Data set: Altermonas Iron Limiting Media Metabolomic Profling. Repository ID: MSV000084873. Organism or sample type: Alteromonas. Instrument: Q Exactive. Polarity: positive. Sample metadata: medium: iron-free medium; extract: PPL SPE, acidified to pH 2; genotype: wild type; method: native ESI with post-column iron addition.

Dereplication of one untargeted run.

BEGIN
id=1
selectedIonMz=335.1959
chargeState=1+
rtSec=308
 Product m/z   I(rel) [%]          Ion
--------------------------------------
    120.0810          100    C8H10N+
    176.1070           42  C11H14NO+
     86.0970           16    C5H12N+
    132.1021           13  C6H14NO2+
    204.1019           13 C12H14NO2+
    190.1224            3
     90.0556            2
    218.1171            2
END
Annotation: C18H27N2O4+; most likely C18H26N2O4 as [M+H]+. No structure assigned.

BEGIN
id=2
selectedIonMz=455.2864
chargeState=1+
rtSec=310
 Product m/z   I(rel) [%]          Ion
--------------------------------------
    225.1233          100 C11H17N2O3+
    279.1701           90 C15H23N2O3+
    296.1967           74 C15H26N3O3+
    392.2548           56 C21H34N3O4+ (CH5NO2 lost)
    310.2128           45 C16H28N3O3+
     86.0970           42    C5H12N+
    293.1856           41 C16H25N2O3+
    235.1806           39 C14H23N2O+
    211.1079           30 C10H15N2O3+
    197.1285           29 C10H17N2O2+
END
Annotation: Composition C22H39N4O6+; not identified further.

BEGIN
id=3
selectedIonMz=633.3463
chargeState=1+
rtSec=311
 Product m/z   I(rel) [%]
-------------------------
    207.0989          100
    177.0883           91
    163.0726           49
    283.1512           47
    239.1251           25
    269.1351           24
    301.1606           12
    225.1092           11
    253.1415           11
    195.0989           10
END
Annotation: No annotation.

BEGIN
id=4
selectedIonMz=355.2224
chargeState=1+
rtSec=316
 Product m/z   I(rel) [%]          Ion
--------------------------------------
     86.0970          100    C5H12N+
    125.0599           74    C7H9O2+
    231.1703           53 C11H23N2O3+
    196.1333           16 C11H18NO2+
    178.1226            7  C11H16NO+
    192.1380            7  C12H18NO+
    309.2167            6 C17H29N2O3+ (CH2O2 lost)
    264.1345            6
    185.1654            5 C10H21N2O+
    132.1019            4
END
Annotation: Composition C18H31N2O5+; not identified further.

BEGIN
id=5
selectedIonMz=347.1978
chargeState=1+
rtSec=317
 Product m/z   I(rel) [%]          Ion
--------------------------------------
    154.1227          100   C9H16NO+
    182.1178           79 C10H16NO2+
    188.1071           33  C12H14NO+
     86.0969           26    C5H12N+
    347.1945           19  precursor
    202.1228           19  C13H16NO+
    242.1747           16 C13H24NO3+
    216.1018           16 C13H14NO2+
    132.1021           13  C6H14NO2+
    174.1273           11   C12H16N+
END
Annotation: C19H27N2O4+; most likely C19H26N2O4 as [M+H]+. No structure assigned.

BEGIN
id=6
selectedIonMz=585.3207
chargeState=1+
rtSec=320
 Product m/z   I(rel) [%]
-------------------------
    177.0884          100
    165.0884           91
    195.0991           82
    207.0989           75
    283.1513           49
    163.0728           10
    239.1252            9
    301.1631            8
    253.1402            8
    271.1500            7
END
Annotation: Unknown.

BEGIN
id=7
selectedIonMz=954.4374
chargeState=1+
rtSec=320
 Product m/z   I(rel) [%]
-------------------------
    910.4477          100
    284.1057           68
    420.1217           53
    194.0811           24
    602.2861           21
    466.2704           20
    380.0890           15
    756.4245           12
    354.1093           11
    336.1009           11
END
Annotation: Unknown.

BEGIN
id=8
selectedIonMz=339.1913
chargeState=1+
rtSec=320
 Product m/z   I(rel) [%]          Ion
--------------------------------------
    194.1177          100 C11H16NO2+
    125.0599           52    C7H9O2+
    339.1914           49  precursor
    180.1019           43 C10H14NO2+
    293.1862           24 C16H25N2O3+ (CH2O2 lost)
    111.0443           13    C6H7O2+
     79.0548           12      C6H7+
     81.0705            9      C6H9+
     97.0653            9     C6H9O+
    222.1125            5 C12H16NO3+
END
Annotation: Composition C17H27N2O5+; not identified further.

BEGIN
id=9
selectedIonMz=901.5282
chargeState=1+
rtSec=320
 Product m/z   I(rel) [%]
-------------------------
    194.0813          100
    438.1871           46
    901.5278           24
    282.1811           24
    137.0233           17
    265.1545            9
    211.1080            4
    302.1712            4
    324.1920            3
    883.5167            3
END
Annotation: Not annotated.

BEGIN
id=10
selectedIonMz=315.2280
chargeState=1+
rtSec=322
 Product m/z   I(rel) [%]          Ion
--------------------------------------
     86.0970          100    C5H12N+
    156.1383           36   C9H18NO+
    118.0866           35  C5H12NO2+
    274.1026           25
    184.1333           19 C10H18NO2+
    170.1177           14  C9H16NO2+
    132.1021           14  C6H14NO2+
    170.1540           13  C10H20NO+
    198.1491           11 C11H20NO2+
    252.1599            6 C14H22NO3+ (C2H9NO lost)
END
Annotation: C16H31N2O4+; most likely C16H30N2O4 as [M+H]+. No structure assigned. Class: Carboxylic acids and derivatives.

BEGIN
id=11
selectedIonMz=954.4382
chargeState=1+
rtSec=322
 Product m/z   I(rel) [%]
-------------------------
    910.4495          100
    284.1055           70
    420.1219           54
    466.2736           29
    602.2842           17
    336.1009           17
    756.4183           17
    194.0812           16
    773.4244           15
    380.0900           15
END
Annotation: No annotation.

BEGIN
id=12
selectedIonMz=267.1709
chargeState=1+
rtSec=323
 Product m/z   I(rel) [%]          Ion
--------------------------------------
    267.1703          100  precursor
    167.1180           75  C9H15N2O+
    223.1804           42 C13H23N2O+ (CO2 lost)
    221.1649           28 C13H21N2O+ (CH2O2 lost)
    249.1602           22 C14H21N2O2+ (H2O lost)
    125.0709            7   C6H9N2O+
    193.1698            4 C12H21N2+ (C2H2O3 lost)
    166.1101            3
    153.1023            3  C8H13N2O+
    181.1338            3 C10H17N2O+ (C4H6O2 lost)
END
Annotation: Composition C14H23N2O3+; not identified further.

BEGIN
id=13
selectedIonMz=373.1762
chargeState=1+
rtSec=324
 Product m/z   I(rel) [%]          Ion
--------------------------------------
    180.1020          100 C10H14NO2+
    111.0444           57    C6H7O2+
    373.1757           24  precursor
    327.1703            7 C19H23N2O3+ (CH2O2 lost)
    328.1648            7
    282.1605            6
    215.0818            5 C12H11N2O2+
    169.0760            4   C11H9N2+
    187.0867            3
     86.0971            2
END
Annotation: C20H25N2O5+; most likely C20H24N2O5 as [M+H]+. No structure assigned.
Candidates for C20H24N2O5 [M+H]+, with the chance of each: O=C(O)C(Cc1ccccc1)NC(=O)C1CCCN1Cc1ccc(CO)o1 (in silico) (22%) | not listed (78%)

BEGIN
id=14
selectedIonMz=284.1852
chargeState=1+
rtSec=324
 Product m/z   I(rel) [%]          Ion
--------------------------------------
    238.1801          100 C14H24NO2+ (CH2O2 lost)
    120.0811           95    C8H10N+
    166.0863           44  C9H12NO2+
    182.1177           44 C10H16NO2+
    170.1175           25  C9H16NO2+
    163.0756           21
     91.0547           21      C7H7+
    193.1420           11
    239.1471           11
    105.0340            8     C7H5O+
END
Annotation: Composition C15H26NO4+; not identified further.

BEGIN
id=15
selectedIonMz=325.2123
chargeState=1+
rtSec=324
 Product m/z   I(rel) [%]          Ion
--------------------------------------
    166.1227          100  C10H16NO+
    194.1177           23 C11H16NO2+
    110.0604           20    C6H8NO+
    325.2109            5  precursor
    122.0965            4
     98.0603            4
    235.1799            3
    180.1021            2
    124.0760            2
     86.0969            2
END
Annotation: Composition C17H29N2O4+; not identified further.

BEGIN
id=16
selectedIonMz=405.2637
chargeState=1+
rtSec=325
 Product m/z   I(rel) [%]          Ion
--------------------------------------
    351.2318          100 C24H31O2+ (3 H2O lost)
    369.2420           67 C24H33O3+ (2 H2O lost)
    323.2368           43 C23H31O+ (CH6O4 lost)
    305.2260           37    C23H29+
    387.2529           26 C24H35O4+ (H2O lost)
    333.2209           15 C24H29O+ (H8O4 lost)
    197.1323           11    C15H17+
    159.1174           10    C12H15+
    195.1172            9    C15H15+
    243.1382            8  C16H19O2+
END
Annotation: Putatively 3a-7,12-diketo-cholanic-acid (C24H36O5, [M+H]+): C12CCC(C(C)CCC(=O)O)C1(C)C(=O)CC1C2C(=O)CC2CC(O)CCC21C

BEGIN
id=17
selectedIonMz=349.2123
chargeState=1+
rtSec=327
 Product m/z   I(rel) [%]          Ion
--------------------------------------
    120.0810          100    C8H10N+
     86.0970           97    C5H12N+
    204.1383           63  C13H18NO+
    190.1226           51  C12H16NO+
    132.1020           28  C6H14NO2+
    232.1332           19 C14H18NO2+
    218.1177           14 C13H16NO2+
    190.0864            9 C11H12NO2+
    118.0865            8  C5H12NO2+
     91.0547            8      C7H7+
END
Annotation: C19H29N2O4+; most likely C19H28N2O4 as [M+H]+. No structure assigned.

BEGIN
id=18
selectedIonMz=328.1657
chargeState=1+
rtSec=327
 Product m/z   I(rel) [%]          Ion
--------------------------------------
    169.0760          100   C11H9N2+
    187.0866           71 C11H11N2O+
    282.1601           70 C17H20N3O+ (CH2O2 lost)
    215.0816           67 C12H11N2O2+
    152.1070           56   C9H14NO+
    311.1963           42
     86.0970           36    C5H12N+
    328.1653           22  precursor
    180.1018           11 C10H14NO2+
    198.1123            9 C10H16NO3+
END
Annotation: C18H22N3O3+; most likely C18H21N3O3 as [M+H]+. No structure assigned.

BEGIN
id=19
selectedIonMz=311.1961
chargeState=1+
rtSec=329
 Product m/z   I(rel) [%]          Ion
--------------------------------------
    152.1070          100   C9H14NO+
     86.0970           27    C5H12N+
    311.1964           21  precursor
    180.1019           14 C10H14NO2+
    198.1125           13 C10H16NO3+
     86.0606           10    C4H8NO+
     96.0448            8    C5H6NO+
    154.1226            8   C9H16NO+
    142.0499            5   C6H8NO3+
    170.1175            5  C9H16NO2+
END
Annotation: Composition C16H27N2O4+; not identified further.

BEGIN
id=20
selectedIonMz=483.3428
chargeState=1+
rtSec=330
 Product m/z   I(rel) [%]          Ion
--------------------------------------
    412.2845          100 C26H38NO3+ (H9NO3 lost)
    337.2524           47   C24H33O+
    430.2951           45 C26H40NO4+ (2 H2O + NH3 lost)
    319.2419           24    C24H31+
    448.3055           14
    209.1324           14    C16H17+
    227.1432           10   C16H19O+
    466.3162            9
    158.0812            8  C7H12NO3+
    213.1636            8    C16H21+
END
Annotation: Tentative: glycocholic acid (C26H43NO6, [M+NH4]+), CC(CCC(=O)NCC(=O)O)C1CCC2C3C(O)CC4CC(O)CCC4(C)C3CC(O)C12C, or a close isomer.
